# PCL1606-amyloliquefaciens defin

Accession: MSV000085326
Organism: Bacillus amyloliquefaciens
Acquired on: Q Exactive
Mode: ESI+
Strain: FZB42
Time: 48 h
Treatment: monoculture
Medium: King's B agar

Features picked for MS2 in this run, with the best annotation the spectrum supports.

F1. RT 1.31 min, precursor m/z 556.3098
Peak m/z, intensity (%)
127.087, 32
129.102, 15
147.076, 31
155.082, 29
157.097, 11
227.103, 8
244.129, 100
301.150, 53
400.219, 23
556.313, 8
Ion C24H42N7O8+, likely [M+H]+ of C24H41N7O8; structure open.
Peak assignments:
556.313: C24H42N7O8+ precursor
400.219: C17H30N5O6+ (loss of C7H12N2O2)
301.150: C12H21N4O5+
244.129: C10H18N3O4+
157.097: C7H13N2O2+
155.082: C7H11N2O2+
147.076: C5H11N2O3+
129.102: C6H13N2O+
127.087: C6H11N2O+

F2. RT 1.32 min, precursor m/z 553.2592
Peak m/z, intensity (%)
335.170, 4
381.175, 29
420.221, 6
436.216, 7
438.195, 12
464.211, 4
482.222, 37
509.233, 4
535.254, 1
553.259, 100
Ion C22H38N6NaO9+, likely [M+Na]+ of C22H38N6O9; structure open.
Peak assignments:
553.259: C22H38N6NaO9+ precursor
509.233: C20H34N6NaO8+ (loss of C2H4O)
482.222: C19H33N5NaO8+ (loss of C3H5NO)
464.211: C19H31N5NaO7+ (loss of C3H7NO2)
438.195: C17H29N5NaO7+ (loss of C5H9NO2)
436.216: C18H31N5NaO6+ (loss of C4H7NO3)

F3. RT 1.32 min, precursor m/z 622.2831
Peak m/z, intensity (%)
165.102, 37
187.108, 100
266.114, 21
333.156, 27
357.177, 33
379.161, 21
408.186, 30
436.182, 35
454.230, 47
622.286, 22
Ion C27H40N7O10+, likely [M+H]+ of C27H39N7O10; structure open. Class: Polypeptides.
Peak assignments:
622.286: C27H40N7O10+ precursor
454.230: C20H32N5O7+ (loss of C7H8N2O3)
436.182: C19H26N5O7+ (loss of C8H14N2O3)
266.114: C12H16N3O4+
187.108: C8H15N2O3+
165.102: C9H13N2O+
Chance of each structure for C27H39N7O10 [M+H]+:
CC(NC(=O)C1CCCN1C(=O)CNC(=O)C1CC(O)CN1C(=O)C1CCCN1C(=O)CNC(=O)C1CCC(=O)N1)C(=O)O (in silico), p=15%
not listed, p=85%

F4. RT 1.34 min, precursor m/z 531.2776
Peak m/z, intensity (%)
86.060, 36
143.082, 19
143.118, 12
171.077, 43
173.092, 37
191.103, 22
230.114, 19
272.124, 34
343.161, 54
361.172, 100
Ion C22H39N6O9+, likely [M+H]+ of C22H38N6O9; structure open. Class: Carboxylic acids and derivatives.
Peak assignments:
361.172: C14H25N4O7+ (loss of C8H14N2O2)
343.161: C14H23N4O6+ (loss of C8H16N2O3)
272.124: C11H18N3O5+
230.114: C9H16N3O4+
191.103: C7H15N2O4+
173.092: C7H13N2O3+
171.077: C7H11N2O3+
143.118: C7H15N2O+
143.082: C6H11N2O2+
86.060: C4H8NO+

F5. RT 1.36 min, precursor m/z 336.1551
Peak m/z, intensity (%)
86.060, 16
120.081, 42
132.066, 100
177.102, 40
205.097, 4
Ion C16H22N3O5+, likely [M+H]+ of C16H21N3O5; structure open.
Peak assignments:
205.097: C11H13N2O2+ (loss of C5H9NO3)
177.102: C10H13N2O+ (loss of C6H9NO4)
132.066: C5H10NO3+
120.081: C8H10N+
86.060: C4H8NO+
Chance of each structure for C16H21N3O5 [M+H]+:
NCC(=O)NC(Cc1ccccc1)C(=O)N1CC(O)CC1C(=O)O (in silico), p=13%
NC(Cc1ccccc1)C(=O)NCC(=O)N1CC(O)CC1C(=O)O (in silico), p=8%
not listed, p=79%

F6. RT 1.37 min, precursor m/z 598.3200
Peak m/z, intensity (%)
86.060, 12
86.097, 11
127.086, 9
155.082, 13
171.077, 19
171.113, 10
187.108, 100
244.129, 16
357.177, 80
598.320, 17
Ion C26H44N7O9+, likely [M+H]+ of C26H43N7O9; structure open.
Peak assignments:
598.320: C26H44N7O9+ precursor
357.177: C15H25N4O6+
244.129: C10H18N3O4+
187.108: C8H15N2O3+
171.113: C8H15N2O2+
171.077: C7H11N2O3+
155.082: C7H11N2O2+
127.086: C6H11N2O+
86.097: C5H12N+
86.060: C4H8NO+

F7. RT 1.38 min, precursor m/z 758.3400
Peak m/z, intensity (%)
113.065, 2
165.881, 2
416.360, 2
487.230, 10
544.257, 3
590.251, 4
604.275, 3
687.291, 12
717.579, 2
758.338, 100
No confident match or formula.

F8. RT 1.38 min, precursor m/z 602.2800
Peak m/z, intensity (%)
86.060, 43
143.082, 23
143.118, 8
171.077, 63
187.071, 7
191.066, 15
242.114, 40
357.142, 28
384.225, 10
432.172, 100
Ion C24H40N7O11+, likely [M+H]+ of C24H39N7O11; structure open.
Peak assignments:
432.172: C16H26N5O9+ (loss of C8H14N2O2)
384.225: C17H30N5O5+
357.142: C14H21N4O7+
242.114: C10H16N3O4+
191.066: C6H11N2O5+
187.071: C7H11N2O4+
171.077: C7H11N2O3+
143.118: C7H15N2O+
143.082: C6H11N2O2+
86.060: C4H8NO+
